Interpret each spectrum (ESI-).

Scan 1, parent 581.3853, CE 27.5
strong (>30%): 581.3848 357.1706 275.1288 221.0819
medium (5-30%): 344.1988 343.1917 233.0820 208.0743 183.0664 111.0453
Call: Likely formula C36H54O6 ([M-H]-, ion C36H53O6-). Confidence 0.99.
Annotated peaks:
  111.0453: C6H7O2-
  183.0664: C9H11O4-
  208.0743: C11H12O4-•
  221.0819: C12H13O4-
  233.0820: C13H13O4-
  275.1288: C16H19O4-
  343.1917: C21H27O4-
  344.1988: C21H28O4-•
  357.1706: C21H25O5-
  581.3848: C36H53O6- precursor

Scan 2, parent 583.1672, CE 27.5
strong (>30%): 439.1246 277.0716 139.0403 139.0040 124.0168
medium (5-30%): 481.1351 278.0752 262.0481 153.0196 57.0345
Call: Likely formula C26H32O15 ([M-H]-, ion C26H31O15-). Confidence 0.99.
Annotated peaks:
  57.0345: C3H5O-
  124.0168: C6H4O3-•
  139.0403: C7H7O3-
  153.0196: C7H5O4-
  262.0481: C13H10O6-•
  277.0716: C14H13O6-
  439.1246: C20H23O11-
  481.1351: C22H25O12-

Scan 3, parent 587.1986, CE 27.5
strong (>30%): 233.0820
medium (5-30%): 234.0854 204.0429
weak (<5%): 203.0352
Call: The ion is C26H35O15-. Confidence 0.93.
Annotated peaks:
  203.0352: C11H7O4-
  233.0820: C13H13O4-

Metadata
Organism listed for the study: Hypericum longistylum
Mass spectrometer: Q Exactive
Title: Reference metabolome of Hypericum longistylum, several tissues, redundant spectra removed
